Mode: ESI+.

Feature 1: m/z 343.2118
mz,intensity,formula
79.0544,2,
81.0701,12,C6H9+
93.0700,3,
95.0492,3,
95.0856,18,C7H11+
97.0285,8,C5H5O2+
97.0649,3,
99.0441,4,
99.0805,36,C6H11O+
107.0857,5,C8H11+
109.1013,100,C8H13+
111.0441,28,C6H7O2+
111.0805,3,
113.0597,7,C6H9O2+
115.0755,17,C6H11O2+
119.0855,4,
125.0962,43,C8H13O+
127.1119,5,C8H15O+
137.0962,32,C9H13O+
153.0912,81,C9H13O2+
155.1068,48,C9H15O2+
171.1018,18,C9H15O3+
173.1174,2,
229.1432,9,C12H21O4+
257.1381,8,C13H21O5+ (C5H10O lost)
325.0956,2,
325.2030,5,
343.2117,7,C18H31O6+ (precursor)
Interpretation: The ion is C18H31O6+. RT = 458 s

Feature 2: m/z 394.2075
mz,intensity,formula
87.0442,100,C4H7O2+
101.0599,59,C5H9O2+
107.0855,8,C8H11+
119.0705,57,C5H11O3+
119.0842,8,
145.1010,8,C11H13+
155.0704,98,C8H11O3+
173.0813,41,C8H13O4+
187.0965,15,C9H15O4+
191.0912,13,C8H15O5+
205.1071,44,C9H17O5+
259.1168,23,
285.1491,8,
285.1854,9,
291.1447,19,C13H23O7+
299.1646,14,
313.1435,9,
313.1800,22,
317.1387,8,
317.1753,9,
323.1645,8,
331.1540,16,
331.1914,22,
341.1755,21,
359.1485,17,
359.1860,41,
377.1588,26,
377.1968,33,
Interpretation: Likely formula C17H28O9 ([M+NH4]+, ion C17H32NO9+). Likely class: Carboxylic acids and derivatives. RT = 459 s

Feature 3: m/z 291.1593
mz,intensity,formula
81.0701,31,C6H9+
93.0700,35,C7H9+
99.0441,33,C5H7O2+
105.0700,33,C8H9+
107.0857,40,C8H11+
119.0857,30,C9H11+
121.1014,26,C9H13+
133.0650,100,C9H9O+
133.1013,30,C10H13+
145.1013,41,C11H13+
151.0756,39,C9H11O2+
153.0914,31,C9H13O2+
157.1014,42,C12H13+
159.1172,26,C12H15+
171.1170,32,C13H15+
175.1119,27,C12H15O+
177.0913,53,C11H13O2+
199.1485,34,C15H19+ (C2H4O4 lost)
213.1279,27,C15H17O+ (C2H6O3 lost)
213.1638,49,C16H21+ (CH2O4 lost)
227.1436,52,C16H19O+ (CH2O2 + H2O lost)
231.1385,26,C15H19O2+ (C2H4O2 lost)
245.1541,54,C16H21O2+ (CH2O2 lost)
255.1384,28,C17H19O2+ (2 H2O lost)
259.1696,33,
273.1490,81,C17H21O3+ (H2O lost)
273.1851,35,
291.1604,77,C17H23O4+ (precursor)
Interpretation: The ion is C17H23O4+. RT = 460 s

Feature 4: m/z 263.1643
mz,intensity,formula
81.0701,5,C6H9+
93.0700,5,C7H9+
105.0700,6,C8H9+
107.0856,6,C8H11+
119.0856,9,C9H11+
133.1012,8,C10H13+
135.0806,6,C9H11O+
143.0856,7,C11H11+
145.1014,6,C11H13+
147.0805,12,C10H11O+
157.1014,6,C12H13+
159.1170,9,C12H15+
161.0963,12,C11H13O+
171.1168,6,C13H15+ (C3H8O3 lost)
175.1119,5,C12H15O+ (C4H8O2 lost)
185.0963,7,C13H13O+ (C3H10O2 lost)
185.1326,7,C14H17+ (C2H6O3 lost)
189.0916,10,C12H13O2+ (C4H10O lost)
189.1108,13,
199.1485,5,C15H19+ (CH2O2 + H2O lost)
203.1068,6,C13H15O2+ (C3H8O lost)
203.1432,13,C14H19O+ (C2H4O2 lost)
207.1014,9,C12H15O3+ (C4H8 lost)
217.1225,7,C14H17O2+ (C2H6O lost)
217.1582,5,C15H21O+ (CH2O2 lost)
245.1180,13,
245.1544,22,C16H21O2+ (H2O lost)
263.1651,100,C16H23O3+ (precursor)
Interpretation: The ion is C16H23O3+. RT = 460 s

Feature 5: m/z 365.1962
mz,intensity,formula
95.0492,51,C6H7O+
95.0856,54,C7H11+
107.0856,66,C8H11+
119.0857,57,C9H11+
121.1013,49,C9H13+
131.0857,50,C10H11+
133.1013,62,C10H13+
135.0806,46,C9H11O+
143.0857,52,C11H11+
145.1012,48,C11H13+
157.1011,47,C12H13+
159.1169,52,C12H15+
171.1168,56,C13H15+
195.1172,56,C15H15+
199.1120,48,C14H15O+
209.1331,59,
213.1274,47,C15H17O+
227.1432,63,C16H19O+
255.1382,69,C17H19O2+
269.1540,51,C18H21O2+ (C2H8O4 lost)
273.1490,54,C17H21O3+ (C3H8O3 lost)
287.1647,57,C18H23O3+ (C2H6O3 lost)
301.1802,67,C19H25O3+ (CH2O2 + H2O lost)
319.1913,48,C19H27O4+ (CH2O2 lost)
329.1752,77,C20H25O4+ (2 H2O lost)
347.1862,100,C20H27O5+ (H2O lost)
348.1882,55,
365.1970,98,C20H29O6+ (precursor)
Interpretation: The ion is C20H29O6+. RT = 461 s

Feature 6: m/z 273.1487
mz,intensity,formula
81.0702,20,C6H9+
93.0700,27,C7H9+
95.0856,18,C7H11+
105.0699,21,C8H9+
107.0856,23,C8H11+
119.0857,18,C9H11+
131.0856,20,C10H11+
143.0858,21,C11H11+
145.1012,41,C11H13+
151.0755,16,C9H11O2+
157.1015,27,C12H13+
159.1171,21,C12H15+
171.0806,22,C12H11O+
171.1167,21,C13H15+
175.0156,45,
185.0963,17,C13H13O+ (C4H8O2 lost)
185.1325,17,C14H17+ (C3H4O3 lost)
187.0154,23,
195.1179,18,C15H15+ (C2H6O3 lost)
199.1482,35,C15H19+ (C2H2O3 lost)
209.0969,26,C15H13O+ (C2H8O2 lost)
209.1330,24,C16H17+ (CH2O2 + H2O lost)
213.1277,28,C15H17O+ (C2H4O2 lost)
215.0470,47,
227.1433,62,C16H19O+ (CH2O2 lost)
245.1537,20,C16H21O2+ (CO lost)
255.1381,49,C17H19O2+ (H2O lost)
273.1501,100,C17H21O3+ (precursor)
Interpretation: The ion is C17H21O3+. Possibly formed in the source. RT = 461 s

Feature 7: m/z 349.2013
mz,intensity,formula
81.0701,28,C6H9+
93.0700,26,C7H9+
95.0857,33,C7H11+
105.0700,26,C8H9+
107.0856,36,C8H11+
109.0649,28,C7H9O+
109.1013,25,C8H13+
119.0857,36,C9H11+
121.1014,25,C9H13+
131.0856,24,C10H11+
133.1014,32,C10H13+
145.1013,30,C11H13+
151.0756,24,C9H11O2+
157.1014,32,C12H13+
159.1170,31,C12H15+
161.0962,30,C11H13O+
171.1169,31,C13H15+
183.1168,24,C14H15+
185.1328,29,C14H17+
187.1119,25,C13H15O+
229.1228,36,C15H17O2+
271.1332,24,C17H19O3+ (C3H10O2 lost)
285.1852,44,C19H25O2+ (CH2O2 + H2O lost)
303.1594,26,C18H23O4+ (C2H6O lost)
313.1798,45,C20H25O3+ (2 H2O lost)
331.1538,44,
331.1910,72,C20H27O4+ (H2O lost)
349.2007,100,C20H29O5+ (precursor)
Interpretation: Likely formula C20H28O5 ([M+H]+, ion C20H29O5+). RT = 461 s

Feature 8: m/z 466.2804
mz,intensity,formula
81.0702,6,C6H9+
84.0445,12,C4H6NO+
85.0649,5,C5H9O+
93.0700,6,C7H9+
95.0493,5,C6H7O+
95.0856,5,C7H11+
102.0551,19,C4H8NO2+
107.0857,6,C8H11+
119.0857,8,C9H11+
121.1012,6,C9H13+
124.0760,10,C7H10NO+
125.0600,5,C7H9O2+
133.1010,6,C10H13+
142.0864,11,C7H12NO2+
145.1015,5,C11H13+
161.0959,5,C11H13O+
171.1169,5,C13H15+
222.1494,5,C13H20NO2+
234.1490,13,C14H20NO2+
341.2672,11,
385.2033,8,
399.1823,5,
403.2184,5,
413.1916,10,
431.2072,14,
448.2700,100,C25H38NO6+ (H2O lost)
449.2227,8,
466.2817,85,C25H40NO7+ (precursor)
Interpretation: The ion is C25H40NO7+. RT = 462 s

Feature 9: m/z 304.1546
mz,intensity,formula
81.0701,1,
105.0700,1,
147.0441,60,C9H7O2+
149.0598,14,C9H9O2+
155.0856,2,
161.0597,2,
173.0598,5,C11H9O2+
195.1169,4,C15H15+
197.0962,5,C14H13O+
197.1325,14,C15H17+
207.1170,3,
208.0883,5,
213.1273,1,
223.1120,100,C16H15O+ (CH7NO3 lost)
225.1275,10,C16H17O+ (CH5NO3 lost)
241.1224,50,C16H17O2+ (CH5NO2 lost)
251.1068,7,C17H15O2+ (2 H2O + NH3 lost)
269.1174,81,C17H17O3+ (H2O + NH3 lost)
287.1280,92,C17H19O4+ (NH3 lost)
304.1548,7,C17H22NO4+ (precursor)
Interpretation: Likely formula C17H18O4 ([M+NH4]+, ion C17H22NO4+). RT = 463 s

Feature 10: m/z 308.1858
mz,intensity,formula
81.0701,2,
93.0699,10,C7H9+
95.0856,2,
105.0699,2,
107.0856,5,C8H11+
109.1012,1,
123.0805,3,
125.0961,1,
135.0805,4,
151.0755,16,C9H11O2+
153.0911,34,C9H13O2+
159.1169,2,
165.0910,2,
171.0806,7,
173.0961,3,
177.0911,2,
189.0909,2,
199.1482,6,C15H19+
201.1639,4,
209.1327,3,
217.1590,11,C15H21O+ (C2H5NO3 lost)
227.1433,32,C16H19O+ (CH7NO3 lost)
229.1589,3,
245.1538,43,C16H21O2+ (CH5NO2 lost)
255.1381,7,C17H19O2+ (2 H2O + NH3 lost)
273.1487,88,C17H21O3+ (H2O + NH3 lost)
291.1592,100,C17H23O4+ (NH3 lost)
308.1859,14,C17H26NO4+ (precursor)
Interpretation: Likely formula C17H22O4 ([M+NH4]+, ion C17H26NO4+). RT = 463 s

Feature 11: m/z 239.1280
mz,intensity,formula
83.0493,6,C5H7O+
91.0543,2,
95.0493,4,C6H7O+
105.0336,100,C7H5O+
107.0856,3,
109.1013,5,C8H13+
117.0547,2,
117.0912,4,
119.0856,4,
121.1013,2,
123.0441,3,
123.0804,3,
133.1013,4,
137.0962,4,
139.0754,2,
149.0600,4,C9H9O2+ (C4H10O2 lost)
151.1121,3,
153.0911,4,
161.0963,3,
163.0755,96,C10H11O2+ (C3H8O2 lost)
165.0911,2,
179.1068,11,C11H15O2+ (C2H4O2 lost)
181.0862,3,
193.1225,4,C12H17O2+ (CH2O2 lost)
197.1173,16,C11H17O3+ (C2H2O lost)
221.1166,5,C13H17O3+ (H2O lost)
221.1528,4,
239.1270,18,C13H19O4+ (precursor)
Interpretation: Likely formula C13H18O4 ([M+H]+, ion C13H19O4+). RT = 464 s

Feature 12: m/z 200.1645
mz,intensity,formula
79.0545,7,C6H7+
81.0701,97,C6H9+
83.0493,3,
83.0857,7,C6H11+
85.0649,49,C5H9O+
91.0543,10,C7H7+
93.0700,4,C7H9+
95.0856,100,C7H11+
97.0648,8,C6H9O+
97.1012,3,
99.0805,9,C6H11O+
105.0700,15,C8H9+ (C3H13NO2 lost)
107.0856,6,C8H11+ (C3H11NO2 lost)
109.0648,2,
109.1013,1,
119.0856,15,C9H11+ (C2H11NO2 lost)
121.1013,13,C9H13+ (C2H9NO2 lost)
123.0806,3,
123.1169,16,C9H15+ (C2H7NO2 lost)
127.0755,2,
135.1169,3,
137.1326,9,C10H17+ (CH5NO2 lost)
147.1169,56,C11H15+ (2 H2O + NH3 lost)
153.1275,2,
165.1275,41,C11H17O+ (H2O + NH3 lost)
182.1541,2,
183.1381,20,C11H19O2+ (NH3 lost)
200.1646,9,C11H22NO2+ (precursor)
Interpretation: The ion is C11H22NO2+. RT = 464 s

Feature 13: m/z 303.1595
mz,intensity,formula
81.0701,23,C6H9+
93.0700,17,C7H9+
95.0856,19,C7H11+
105.0700,19,C8H9+
107.0856,19,C8H11+
119.0856,21,C9H11+
121.1011,16,C9H13+
145.1015,16,C11H13+
147.0443,16,C9H7O2+
149.0600,20,C9H9O2+
151.0754,17,C9H11O2+
157.1016,20,C12H13+
159.0810,15,C11H11O+
159.1168,16,C12H15+
171.1171,16,C13H15+
183.1171,22,C14H15+
187.0754,25,C12H11O2+
197.1326,27,C15H17+
201.1275,15,C14H17O+
225.1278,42,C16H17O+ (C2H6O3 lost)
239.1068,19,C16H15O2+ (C2H8O2 lost)
243.1383,40,C16H19O2+ (C2H4O2 lost)
247.0968,56,C14H15O4+ (C4H8 lost)
257.1540,26,C17H21O2+ (CH2O2 lost)
267.1384,21,C18H19O2+ (2 H2O lost)
285.1490,97,C18H21O3+ (H2O lost)
285.1849,23,
303.1595,100,C18H23O4+ (precursor)
Interpretation: The ion is C18H23O4+. RT = 465 s

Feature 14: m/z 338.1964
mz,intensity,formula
81.0701,20,C6H9+
93.0700,27,C7H9+
105.0700,20,C8H9+
107.0856,21,C8H11+
119.0858,20,C9H11+
133.1013,24,C10H13+
143.0857,22,C11H11+
145.1013,19,C11H13+
157.1013,26,C12H13+
171.1171,18,C13H15+
183.1169,46,C14H15+
197.1327,57,C15H17+
211.1126,21,C15H15O+
215.1434,23,C15H19O+
225.1278,99,C16H17O+
229.1227,42,C15H17O2+
236.1364,18,
243.1384,61,C16H19O2+ (C2H9NO3 lost)
253.1227,30,C17H17O2+ (CH11NO3 lost)
257.1539,58,C17H21O2+ (CH7NO3 lost)
261.1490,19,C16H21O3+ (C2H7NO2 lost)
271.1332,54,C17H19O3+ (CH9NO2 lost)
275.1646,41,C17H23O3+ (CH5NO2 lost)
285.1488,64,C18H21O3+ (2 H2O + NH3 lost)
289.1438,42,C17H21O4+ (CH7NO lost)
303.1594,98,C18H23O4+ (H2O + NH3 lost)
303.1956,25,
321.1697,100,C18H25O5+ (NH3 lost)
Interpretation: Likely formula C18H24O5 ([M+NH4]+, ion C18H28NO5+). RT = 466 s

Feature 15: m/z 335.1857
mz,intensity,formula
81.0701,15,C6H9+
93.0700,14,C7H9+
95.0856,24,C7H11+
105.0700,18,C8H9+
107.0856,17,C8H11+
109.1013,15,C8H13+
119.0857,26,C9H11+
121.1013,15,C9H13+
129.0184,100,C5H5O4+
133.1013,17,C10H13+
143.0341,33,C6H7O4+
145.1013,19,C11H13+
149.0965,13,C10H13O+
150.1041,17,C10H14O+•
159.1170,17,C12H15+
161.0965,14,C11H13O+
171.1168,15,C13H15+
185.0812,40,C9H13O4+
197.1329,14,C15H17+
243.1386,14,C16H19O2+ (C3H8O3 lost)
257.1540,14,C17H21O2+ (C2H6O3 lost)
271.1696,15,C18H23O2+ (CH2O2 + H2O lost)
289.1801,14,C18H25O3+ (CH2O2 lost)
299.1645,17,C19H23O3+ (2 H2O lost)
299.2010,18,
317.1753,26,C19H25O4+ (H2O lost)
317.2117,22,
335.1860,29,C19H27O5+ (precursor)
Interpretation: The ion is C19H27O5+. RT = 467 s

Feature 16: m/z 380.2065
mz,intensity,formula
81.0701,12,C6H9+
107.0858,14,C8H11+
115.0755,51,C6H11O2+
121.1014,11,C9H13+
129.0184,30,C5H5O4+
133.1011,12,C10H13+
145.1016,12,C11H13+
159.1170,13,C12H15+
171.1171,12,C13H15+
243.1396,11,
253.1591,11,C18H21O+
257.1541,18,C17H21O2+
267.1381,12,C18H19O2+
271.1696,21,C18H23O2+
281.1539,17,C19H21O2+ (CH9NO4 lost)
285.1490,22,C18H21O3+ (C2H9NO3 lost)
299.1645,44,C19H23O3+ (CH7NO3 lost)
303.1595,19,C18H23O4+ (C2H7NO2 lost)
313.1442,12,C19H21O4+ (CH9NO2 lost)
317.1750,49,C19H25O4+ (CH5NO2 lost)
327.1595,36,C20H23O4+ (2 H2O + NH3 lost)
327.1962,12,
331.1547,14,C19H23O5+ (CH7NO lost)
345.1701,91,C20H25O5+ (H2O + NH3 lost)
345.2073,18,
363.1426,14,
363.1808,100,C20H27O6+ (NH3 lost)
380.2106,22,C20H30NO6+ (precursor)
Interpretation: Likely formula C20H26O6 ([M+NH4]+, ion C20H30NO6+). RT = 469 s

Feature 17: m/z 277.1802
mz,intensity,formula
93.0700,17,C7H9+
95.0857,18,C7H11+
105.0700,18,C8H9+
107.0856,21,C8H11+
119.0857,22,C9H11+
121.1013,23,C9H13+
131.0858,16,C10H11+
133.1014,31,C10H13+
145.1015,22,C11H13+
157.1013,24,C12H13+
159.1171,16,C12H15+
161.0964,28,C11H13O+
171.1170,20,C13H15+
175.0757,17,C11H11O2+
175.1122,16,C12H15O+
175.1484,21,C13H19+
185.1327,19,C14H17+ (C3H8O3 lost)
193.0863,33,C11H13O3+ (C6H12 lost)
193.1226,17,C12H17O2+ (C5H8O lost)
199.1485,16,C15H19+ (C2H6O3 lost)
203.1432,15,C14H19O+ (C3H6O2 lost)
217.1232,25,C14H17O2+ (C3H8O lost)
217.1585,24,C15H21O+ (C2H4O2 lost)
231.1385,21,C15H19O2+ (C2H6O lost)
245.1549,30,C16H21O2+ (CH4O lost)
259.1344,22,
259.1705,27,C17H23O2+ (H2O lost)
277.1811,100,C17H25O3+ (precursor)
Interpretation: The ion is C17H25O3+. RT = 470 s

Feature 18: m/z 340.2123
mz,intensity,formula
81.0701,19,C6H9+
93.0700,18,C7H9+
105.0700,23,C8H9+
115.0755,16,C6H11O2+
119.0857,20,C9H11+
125.0598,25,C7H9O2+
131.0857,34,C10H11+
143.0704,26,C7H11O3+
143.0856,17,C11H11+
145.1013,28,C11H13+
157.1013,20,C12H13+
169.1015,15,C13H13+
177.0912,27,C11H13O2+
183.1168,15,C14H15+
185.1326,41,C14H17+
199.1482,39,C15H19+
209.1329,39,C16H17+
213.1273,14,C15H17O+
227.1433,94,C16H19O+
231.1381,15,C15H19O2+
245.1539,57,C16H21O2+ (C2H9NO3 lost)
255.1382,85,C17H19O2+ (CH11NO3 lost)
259.1695,62,C17H23O2+ (CH7NO3 lost)
273.1487,100,C17H21O3+ (CH9NO2 lost)
287.1645,47,C18H23O3+ (2 H2O + NH3 lost)
291.1592,19,C17H23O4+ (CH7NO lost)
305.1747,70,C18H25O4+ (H2O + NH3 lost)
323.1850,55,C18H27O5+ (NH3 lost)
Interpretation: Likely formula C18H26O5 ([M+NH4]+, ion C18H30NO5+). RT = 472 s

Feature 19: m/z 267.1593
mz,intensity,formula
93.0700,17,C7H9+
95.0857,17,C7H11+
97.0650,32,C6H9O+
107.0855,11,C8H11+
109.0648,10,C7H9O+
111.0806,9,C7H11O+
119.0858,10,C9H11+
121.1014,8,C9H13+
123.0806,14,C8H11O+
129.0912,11,C7H13O2+
133.1013,11,C10H13+
139.0756,13,C8H11O2+
147.1170,9,C11H15+
151.0757,13,C9H11O2+
151.1119,15,C10H15O+
161.1328,9,C12H17+
171.1167,9,C13H15+ (C2H8O4 lost)
175.1121,13,C12H15O+ (C3H8O3 lost)
189.1277,25,C13H17O+ (C2H6O3 lost)
193.1226,31,C12H17O2+ (C3H6O2 lost)
203.1435,12,C14H19O+ (CH2O2 + H2O lost)
207.1382,100,C13H19O2+ (C2H4O2 lost)
217.1227,46,C14H17O2+ (CH6O2 lost)
221.1538,9,C14H21O2+ (CH2O2 lost)
231.1385,14,C15H19O2+ (2 H2O lost)
235.1331,93,C14H19O3+ (CH4O lost)
249.1482,25,C15H21O3+ (H2O lost)
267.1588,90,C15H23O4+ (precursor)
Interpretation: The ion is C15H23O4+. RT = 473 s

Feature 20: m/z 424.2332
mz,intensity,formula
81.0701,28,C6H9+
93.0699,30,C7H9+
95.0858,32,C7H11+
107.0857,39,C8H11+
119.0858,27,C9H11+
133.1014,28,C10H13+
145.1013,34,C11H13+
157.1016,28,C12H13+
161.0961,28,C11H13O+
171.1171,27,C13H15+
283.1695,35,C19H23O2+
297.1852,34,C20H25O2+
311.1647,41,C20H23O3+
325.1804,35,C21H25O3+ (CH9NO4 lost)
329.1383,27,C19H21O5+ (C3H13NO2 lost)
329.1754,49,C20H25O4+ (C2H9NO3 lost)
343.1542,30,C20H23O5+ (C2H11NO2 lost)
343.1911,60,C21H27O4+ (CH7NO3 lost)
347.1859,34,C20H27O5+ (C2H7NO2 lost)
357.1708,34,C21H25O5+ (CH9NO2 lost)
361.1629,30,
361.2022,45,C21H29O5+ (CH5NO2 lost)
371.1859,65,C22H27O5+ (2 H2O + NH3 lost)
375.1842,38,
389.1576,43,
389.1966,100,C22H29O6+ (H2O + NH3 lost)
407.1597,55,
407.2154,61,
Interpretation: Likely formula C22H30O7 ([M+NH4]+, ion C22H34NO7+). RT = 473 s

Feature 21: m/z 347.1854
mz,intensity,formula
83.0858,39,C6H11+
93.0700,19,C7H9+
95.0857,22,C7H11+
101.0598,34,C5H9O2+
107.0856,19,C8H11+
109.0649,17,C7H9O+
111.0441,37,C6H7O2+
119.0855,21,C9H11+
121.1009,17,C9H13+
129.0184,18,C5H5O4+
129.0548,50,C6H9O3+
131.0856,21,C10H11+
135.0805,38,C9H11O+
145.1013,18,C11H13+
147.0654,35,C6H11O4+
149.0964,17,C10H13O+
157.1015,22,C12H13+
173.0963,17,C12H13O+
195.1018,32,C11H15O3+
211.1328,18,C12H19O3+
269.1540,24,C18H21O2+ (C2H6O3 lost)
283.1695,28,C19H23O2+ (CH2O2 + H2O lost)
287.1645,17,C18H23O3+ (C2H4O2 lost)
301.1800,29,C19H25O3+ (CH2O2 lost)
302.1764,18,
311.1645,27,C20H23O3+ (2 H2O lost)
329.1749,56,C20H25O4+ (H2O lost)
347.1851,100,C20H27O5+ (precursor)
Interpretation: The ion is C20H27O5+. RT = 474 s

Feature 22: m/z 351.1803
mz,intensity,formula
81.0701,26,C6H9+
93.0701,31,C7H9+
95.0856,34,C7H11+
105.0699,44,C8H9+
107.0856,35,C8H11+
109.1013,34,C8H13+
119.0858,42,C9H11+
131.0857,30,C10H11+
135.0807,29,C9H11O+
145.1014,41,C11H13+
149.0963,29,C10H13O+
157.1014,44,C12H13+
171.1169,28,C13H15+
185.1323,37,C14H17+
199.1482,32,C15H19+
209.1331,31,C16H17+
211.1483,26,C16H19+
215.1434,37,C15H19O+
227.1436,55,C16H19O+
231.1377,28,C15H19O2+
245.1542,35,C16H21O2+
255.1384,100,C17H19O2+ (C2H8O4 lost)
273.1490,94,C17H21O3+ (C2H6O3 lost)
287.1646,29,C18H23O3+ (CH2O2 + H2O lost)
291.1594,60,C17H23O4+ (C2H4O2 lost)
315.1962,31,
333.1700,36,C19H25O5+ (H2O lost)
333.2067,33,
Interpretation: The ion is C19H27O6+. RT = 475 s

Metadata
Source given for the study: environmental samples
MS platform: Q Exactive
Study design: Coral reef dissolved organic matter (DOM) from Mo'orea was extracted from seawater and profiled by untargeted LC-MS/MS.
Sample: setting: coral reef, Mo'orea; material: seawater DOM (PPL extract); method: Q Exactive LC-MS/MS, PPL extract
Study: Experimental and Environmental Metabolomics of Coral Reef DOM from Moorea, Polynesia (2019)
